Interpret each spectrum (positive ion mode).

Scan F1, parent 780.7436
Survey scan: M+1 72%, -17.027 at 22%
76.0152 20
85.1018 92 C6H13+
99.1172 27 C7H15+
157.0321 26
276.0205 26
481.4642 40 C31H61O3+
507.4779 100 C33H63O3+
509.4923 40
535.5076 66
577.5201 31
Result: Best ion formula, uncertain: C49H98NO5+. RT 16.5 min. Energy setting: 25.

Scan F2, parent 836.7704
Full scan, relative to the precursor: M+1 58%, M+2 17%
81.0706 17 C6H9+
83.0863 15 C6H11+
85.1019 13 C6H13+
95.0861 27 C7H11+
97.1018 12 C7H13+
109.1016 18 C8H13+
123.1172 11 C9H15+
137.1329 6 C10H17+
239.2371 10 C16H31O+
523.4719 7
535.4728 10 C34H63O4+
537.4882 39
549.4881 17
551.5042 41 C35H67O4+
563.5040 100
565.5203 13 C36H69O4+
577.5197 30
591.5358 19 C38H71O4+
Result: Lipid: TG 49:1 (C52H98O6, [M+NH4]+). RT 16.5 min. Energy setting: 25.

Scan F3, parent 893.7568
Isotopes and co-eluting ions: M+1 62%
81.0706 1 C6H9+
83.0863 2 C6H11+
95.0860 2 C7H11+
109.1016 2 C8H13+
121.1016 1 C9H13+
135.1171 1 C10H15+
265.2531 1 C18H33O+
305.2457 1 C18H34NaO2+
575.5025 1 C35H68NaO4+
589.5203 5
591.5372 1 C38H71O4+
597.4897 1
603.5338 2 C37H72NaO4+
611.5024 9 C38H68NaO4+
613.5197 1 C38H70NaO4+
625.5169 4
637.5116 1
893.7570 100 precursor
Result: Likely formula C56H102O6 ([M+Na]+, ion C56H102NaO6+). RT 16.5 min. Energy setting: 25.

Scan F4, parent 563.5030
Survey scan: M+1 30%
81.0706 28 C6H9+
83.0861 19 C6H11+
85.1018 24 C6H13+
88.1126 6
95.0860 42 C7H11+
97.1015 23 C7H13+
109.1016 22 C8H13+
111.1174 13 C8H15+
121.1014 11 C9H13+
123.1174 11 C9H15+
135.1172 17 C10H15+
137.1329 12 C10H17+
224.0858 7
239.2364 7
315.0122 8
316.0966 6
361.0912 7
563.5035 100 precursor
Result: The ion is C36H67O4+. Co-elutes with F2, which gives this ion as a fragment: possibly formed in the source. RT 16.5 min. Energy setting: 25.

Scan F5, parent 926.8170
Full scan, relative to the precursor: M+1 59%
81.0706 49 C6H9+
83.0863 30 C6H11+
85.1019 25 C6H13+
95.0861 65 C7H11+
97.1017 23 C7H13+
109.1016 38 C8H13+
121.1016 20 C9H13+
123.1171 20 C9H15+
239.2371 18 C16H31O+
313.2762 18 C19H37O3+
341.2801 20
551.5038 93
577.5196 24
603.5356 28 C39H71O4+
605.5516 25 C39H73O4+
625.5202 28 C41H69O4+
627.5351 32
653.5508 100
Result: Lipid: TG 56:5 (C59H104O6, [M+NH4]+). RT 16.5 min. Energy setting: 25.

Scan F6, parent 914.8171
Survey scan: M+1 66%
81.0706 53 C6H9+
83.0862 31 C6H11+
95.0861 57 C7H11+
97.1017 30 C7H13+
109.1017 35 C8H13+
121.1016 29 C9H13+
123.1170 20 C9H15+
135.1169 22 C10H15+
339.2903 19 C21H39O3+
577.5208 23 C37H69O4+
591.5353 43
601.5192 45
603.5368 38 C39H71O4+
615.5355 100 C40H71O4+
617.5527 28 C40H73O4+
627.5356 22 C41H71O4+
629.5546 21 C41H73O4+
641.5506 36
Result: Level 3: TG 55:4 | C58H104O6 | [M+NH4]+. RT 16.5 min. Energy setting: 25.

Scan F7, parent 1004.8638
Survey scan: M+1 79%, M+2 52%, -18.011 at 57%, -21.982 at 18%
79.0550 38 C6H7+
81.0707 99 C6H9+
83.0862 55 C6H11+
91.0549 29 C7H7+
93.0705 40 C7H9+
95.0861 100 C7H11+
107.0859 34 C8H11+
109.1013 57 C8H13+
121.1017 56 C9H13+
123.1171 29 C9H15+
131.0860 29 C10H11+
135.1170 43 C10H15+
145.1015 34 C11H13+
173.1331 33 C13H17+
603.5365 64 C39H71O4+
629.5516 71 C41H73O4+
681.5753 39
705.5837 80 C47H77O4+
Result: triacylglycerol; TG 62:8; C65H110O6; [M+NH4]+. RT 16.5 min. Energy setting: 25.

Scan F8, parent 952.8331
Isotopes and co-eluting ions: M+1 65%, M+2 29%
81.0706 41 C6H9+
83.0863 32 C6H11+
93.0705 17 C7H9+
95.0861 56 C7H11+
97.1018 27 C7H13+
109.1016 32 C8H13+
119.0859 16 C9H11+
121.1015 27 C9H13+
123.1172 20 C9H15+
131.0858 16 C10H11+
135.1170 27 C10H15+
201.1639 18 C15H21+
313.2493 22
605.5508 100
631.5652 25
651.5349 57
653.5506 61
679.5647 17
Result: Level 3: TG 58:6 | C61H106O6 | [M+NH4]+. RT 16.6 min. Energy setting: 25.

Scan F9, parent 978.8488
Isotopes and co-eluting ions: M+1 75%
81.0706 97 C6H9+
83.0862 63 C6H11+
91.0551 35 C7H7+
93.0705 48 C7H9+
95.0861 100 C7H11+
97.1018 58 C7H13+
109.1017 64 C8H13+
121.1014 60 C9H13+
123.1169 36 C9H15+
133.1015 36 C10H13+
135.1168 48 C10H15+
577.5209 56 C37H69O4+
603.5354 72 C39H71O4+
631.5667 61 C41H75O4+
651.5367 36 C43H71O4+
677.5491 34
679.5652 91
705.5834 35 C47H77O4+
Result: Level 3: TG 60:7 | C63H108O6 | [M+NH4]+. RT 16.6 min. Energy setting: 25.

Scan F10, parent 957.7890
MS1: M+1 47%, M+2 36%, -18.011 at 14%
85.9772 2
95.0863 3 C7H11+
97.1021 2 C7H13+
369.1228 2
627.5345 3 C39H72NaO4+
653.5482 3
673.5193 4 C43H70NaO4+
675.5339 3 C43H72NaO4+
855.7376 3
957.7891 100 precursor
Result: Best ion formula, uncertain: C61H106NaO6+. RT 16.6 min. Energy setting: 25.

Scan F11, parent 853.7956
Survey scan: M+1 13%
81.0706 20 C6H9+
83.0863 18 C6H11+
85.1019 13 C6H13+
95.0861 29 C7H11+
96.0895 10
97.1018 13 C7H13+
109.1016 18 C8H13+
110.1051 9
123.1171 9 C9H15+
240.2403 9
551.4988 19
552.5057 42
553.5106 67
554.5134 48
577.5206 10
578.5230 53
579.5263 100
580.5293 86
Result: The ion is C52H105N2O6+. Another ion of the same compound would help confirm this. RT 16.6 min. Energy setting: 25.

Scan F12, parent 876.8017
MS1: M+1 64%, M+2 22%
81.0696 10 C6H9+
83.0852 9 C6H11+
85.1008 4
95.0850 13 C7H11+
97.1006 7 C7H13+
109.1016 8 C8H13+
111.1172 4
121.1014 5 C9H13+
123.1171 4 C9H15+
135.1170 6 C10H15+
137.1326 3
239.2370 5
247.2420 4
265.2526 10
575.5034 5
577.5194 100
603.5350 45
605.5509 5
Result: Lipid: TG 52:2 (C55H102O6, [M+NH4]+). RT 16.6 min. Energy setting: 25.

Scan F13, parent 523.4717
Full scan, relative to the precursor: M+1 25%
81.0706 20 C6H9+
83.0862 15 C6H11+
85.1019 29 C6H13+
95.0862 36 C7H11+
97.1017 14 C7H13+
99.0820 2
109.1016 26 C8H13+
111.1171 7 C8H15+
123.1172 11 C9H15+
125.1332 2 C9H17+
137.1327 6 C10H17+
211.2057 17 C14H27O+
239.2371 7 C16H31O+
308.0782 2
523.4730 100 precursor
Result: Best ion formula, uncertain: C33H63O4+. RT 16.6 min. Energy setting: 25.

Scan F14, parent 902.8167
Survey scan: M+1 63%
81.0706 14 C6H9+
83.0862 10 C6H11+
95.0861 15 C7H11+
97.1017 8 C7H13+
109.1016 10 C8H13+
111.1172 4 C8H15+
121.1015 7 C9H13+
123.1171 6 C9H15+
135.1169 7 C10H15+
149.1326 4
265.2525 11
339.2895 3
575.5045 5 C37H67O4+
577.5198 8 C37H69O4+
601.5193 12
603.5352 100
605.5508 13
629.5513 8 C41H73O4+
Result: Level 3: TG 54:3 | C57H104O6 | [M+NH4]+. RT 16.6 min. Energy setting: 25.

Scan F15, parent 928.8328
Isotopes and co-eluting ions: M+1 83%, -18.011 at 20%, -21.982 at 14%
81.0706 30 C6H9+
83.0863 18 C6H11+
95.0861 37 C7H11+
97.1017 15 C7H13+
109.1016 21 C8H13+
111.1173 7 C8H15+
121.1015 16 C9H13+
123.1172 12 C9H15+
135.1170 16 C10H15+
149.1325 8 C11H17+
265.2528 14
577.5200 13 C37H69O4+
601.5194 37
603.5351 39
605.5512 12 C39H73O4+
629.5508 100
631.5667 29 C41H75O4+
655.5659 14
Result: Lipid: TG 56:4 (C59H106O6, [M+NH4]+). Sum composition; the individual chains are not resolved. RT 16.6 min. Energy setting: 25.

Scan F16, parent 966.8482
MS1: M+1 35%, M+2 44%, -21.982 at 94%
80.9486 86
81.0707 50 C6H9+
83.0861 43 C6H11+
85.1019 28 C6H13+
95.0862 89 C7H11+
97.1019 26 C7H13+
109.1014 37 C8H13+
121.1013 46 C9H13+
123.1167 26 C9H15+
135.1170 32 C10H15+
591.5372 83 C38H71O4+
619.5621 38
653.5449 28
665.5494 36
667.5635 24
693.5848 27 C46H77O4+
881.7572 98
908.7767 100 C58H102NO6+
Result: The ion is C62H112NO6+. RT 16.7 min. Energy setting: 25.

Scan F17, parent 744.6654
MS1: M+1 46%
81.0706 5 C6H9+
95.0860 6 C7H11+
97.1018 4
109.1017 8 C8H13+
121.1015 4 C9H13+
123.1171 5 C9H15+
135.1171 10 C10H15+
147.1169 16 C11H15+
149.1326 6 C11H17+
161.1326 17 C12H17+
175.1483 8 C13H19+
189.1640 5 C14H21+
215.1798 4 C16H23+
217.1955 4
233.2260 4
243.2110 7 C18H27+
257.2264 4
369.3517 100
Result: Level 3: CE 24:5 | C51H82O2 | [M+NH4]+. The chain is known only by its carbons and double bonds. RT 16.7 min. Energy setting: 25.

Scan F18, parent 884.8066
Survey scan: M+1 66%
81.0704 14 C6H9+
83.0862 19 C6H11+
85.1019 100 C6H13+
95.0862 22 C7H11+
97.1018 19 C7H13+
99.1171 13 C7H15+
109.1018 9 C8H13+
121.1016 8 C9H13+
131.0859 9 C10H11+
203.1803 12 C15H23+
287.2397 9
313.2531 10 C22H33O+
537.5251 64 C35H69O3+
563.5399 54
585.5273 11 C39H69O3+
601.5156 15
611.5417 42 C41H71O3+
625.5203 21
Result: Best ion formula, uncertain: C57H106NO5+. RT 16.7 min. Energy setting: 25.

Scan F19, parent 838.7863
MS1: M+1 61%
81.0707 12 C6H9+
83.0863 12 C6H11+
85.1020 9 C6H13+
95.0861 20 C7H11+
97.1017 10 C7H13+
109.1016 14 C8H13+
111.1172 5 C8H15+
123.1172 8 C9H15+
125.1328 2
137.1328 5 C10H17+
239.2369 10
523.4728 3
537.4885 19 C34H65O4+
551.5040 55
565.5197 100
579.5350 11
593.5512 7 C38H73O4+
Result: Lipid: TG 49:0 (C52H100O6, [M+NH4]+). Sum composition; the individual chains are not resolved. RT 16.7 min. Energy setting: 25.

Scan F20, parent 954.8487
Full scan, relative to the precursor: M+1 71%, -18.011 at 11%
81.0707 51 C6H9+
83.0863 36 C6H11+
85.1018 18 C6H13+
95.0861 69 C7H11+
97.1018 24 C7H13+
109.1016 38 C8H13+
121.1015 31 C9H13+
123.1169 18 C9H15+
135.1171 23 C10H15+
343.2995 20
551.5045 17 C35H67O4+
577.5197 72
603.5361 23 C39H71O4+
605.5505 32
627.5350 18
653.5497 22
655.5663 100
681.5817 59
Result: Level 3: TG 58:5 | C61H108O6 | [M+NH4]+. RT 16.7 min. Energy setting: 25.

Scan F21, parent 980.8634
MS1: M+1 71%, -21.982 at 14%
81.0706 54 C6H9+
83.0863 33 C6H11+
85.1018 15 C6H13+
93.0705 18 C7H9+
95.0861 65 C7H11+
97.1017 25 C7H13+
107.0860 16 C8H11+
109.1016 42 C8H13+
121.1014 32 C9H13+
123.1171 17 C9H15+
135.1170 25 C10H15+
149.1326 14 C11H17+
265.2528 19
369.3152 22
577.5196 74
603.5350 34
681.5818 100
707.5975 38
Result: [M+NH4]+ of TG 60:6, C63H110O6 (rule-based lipid annotation). RT 16.7 min. Energy setting: 25.

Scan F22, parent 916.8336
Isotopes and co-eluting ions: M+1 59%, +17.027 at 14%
81.0706 13 C6H9+
83.0863 13 C6H11+
95.0861 20 C7H11+
97.1018 11 C7H13+
109.1016 11 C8H13+
111.1171 6 C8H15+
121.1015 9 C9H13+
123.1172 4 C9H15+
135.1170 10 C10H15+
149.1326 5 C11H17+
151.1482 3
247.2420 3
265.2525 12
279.2683 5
589.5190 14
603.5352 50
617.5505 100
631.5664 10
Result: [M+NH4]+ of TG 55:3, C58H106O6 (rule-based lipid annotation). RT 16.7 min. Energy setting: 25.

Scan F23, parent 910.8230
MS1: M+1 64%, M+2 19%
81.0704 16 C6H9+
83.0863 15 C6H11+
85.1018 100 C6H13+
95.0861 24 C7H11+
97.1017 19 C7H13+
99.1171 14 C7H15+
119.0855 13 C9H11+
123.1171 12 C9H15+
159.1160 10
173.1326 12 C13H17+
230.2479 10
537.5229 29
563.5409 46 C37H71O3+
589.5526 25
611.5359 16
627.5312 19
637.5488 14
651.5356 19
Result: Likely formula C59H104O5 ([M+NH4]+, ion C59H108NO5+). RT 16.7 min. Energy setting: 25.

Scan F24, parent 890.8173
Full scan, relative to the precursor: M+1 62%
81.0706 19 C6H9+
83.0863 18 C6H11+
85.1019 8 C6H13+
95.0861 28 C7H11+
97.1017 15 C7H13+
109.1016 18 C8H13+
111.1173 8 C8H15+
121.1015 10 C9H13+
123.1171 9 C9H15+
135.1170 9 C10H15+
265.2526 13
563.5038 10
577.5196 56
589.5195 15
591.5352 100
603.5351 18
605.5506 16
617.5508 45
Result: Level 3: TG 53:2 | C56H104O6 | [M+NH4]+. RT 16.7 min. Energy setting: 25.

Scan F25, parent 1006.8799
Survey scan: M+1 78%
81.0706 51 C6H9+
83.0863 30 C6H11+
93.0704 22 C7H9+
95.0861 65 C7H11+
97.1018 25 C7H13+
107.0860 17 C8H11+
109.1017 39 C8H13+
121.1016 40 C9H13+
123.1176 15 C9H15+
131.0859 17 C10H11+
135.1169 32 C10H15+
265.2527 26
341.2841 16
369.3150 19
603.5352 71
631.5665 50
679.5668 34 C45H75O4+
707.5976 100
Result: Level 3: TG 62:7 | C65H112O6 | [M+NH4]+. RT 16.7 min. Energy setting: 25.

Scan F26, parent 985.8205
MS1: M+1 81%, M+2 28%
81.0707 2 C6H9+
83.0862 1 C6H11+
93.0707 1 C7H9+
95.0862 2 C7H11+
109.1021 1 C8H13+
135.1172 1 C10H15+
381.2770 1 C24H38NaO2+
577.5267 1
599.5035 2 C37H68NaO4+
605.5518 2
627.5333 3 C39H72NaO4+
675.5369 2
681.5807 2 C43H78NaO4+
701.5497 2 C45H74NaO4+
703.5652 5 C45H76NaO4+
707.6013 1 C47H79O4+
729.5818 3 C47H78NaO4+
985.8201 100 precursor
Result: Likely formula C63H110O6 ([M+Na]+, ion C63H110NaO6+). RT 16.7 min. Energy setting: 25.

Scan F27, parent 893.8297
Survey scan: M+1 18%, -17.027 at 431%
81.0706 37 C6H9+
83.0863 25 C6H11+
85.1018 24 C6H13+
95.0862 50 C7H11+
97.1016 28 C7H13+
102.1282 34 C6H16N+
109.1017 30 C8H13+
579.5279 49
580.5299 34
591.5278 28
592.5361 61
593.5424 100
594.5460 77
605.5427 21
606.5425 25
608.5630 24 C38H74NO4+
619.5547 36 C39H73NO4+•
620.5635 23 C39H74NO4+
Result: The ion is C55H109N2O6+. Another ion of the same compound would help confirm this. RT 16.7 min. Energy setting: 25.

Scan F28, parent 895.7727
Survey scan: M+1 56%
81.0706 2 C6H9+
83.0862 1 C6H11+
95.0861 2 C7H11+
97.1017 1 C7H13+
109.1015 1 C8H13+
577.5202 2
589.5187 1 C36H70NaO4+
591.5350 4 C36H72NaO4+
599.5009 3
603.5348 1 C37H72NaO4+
605.5517 1
611.5013 2
613.5189 7 C38H70NaO4+
617.5513 2
625.5173 2 C39H70NaO4+
627.5307 1
639.5325 3
895.7730 100 precursor
Result: Likely formula C56H104O6 ([M+Na]+, ion C56H104NaO6+). Likely class: Glycerolipids. RT 16.7 min. Energy setting: 25.

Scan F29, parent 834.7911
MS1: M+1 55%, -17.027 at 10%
81.0705 20 C6H9+
83.0862 35 C6H11+
85.1019 97 C6H13+
95.0862 21 C7H11+
97.1017 40 C7H13+
99.1174 17 C7H15+
109.1017 21 C8H13+
111.1172 24 C8H15+
121.1014 11 C9H13+
123.1171 12 C9H15+
125.1326 8 C9H17+
535.5092 55 C35H67O3+
537.5251 44 C35H69O3+
549.4868 14
561.5240 97
563.5404 100 C37H71O3+
575.5042 40
589.5551 20
Result: Likely formula C53H100O5 ([M+NH4]+, ion C53H104NO5+). Likely class: Glycerolipids. RT 16.8 min. Energy setting: 25.

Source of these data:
Acquired on: Thermo Q Exactive Orbitrap
Sample: run type: pooled QC; method: positive ion mode; sample source: Renal cancer cells (RCC4) Factor Value[Ion; material: Renal cancer cells (RCC4)
Study: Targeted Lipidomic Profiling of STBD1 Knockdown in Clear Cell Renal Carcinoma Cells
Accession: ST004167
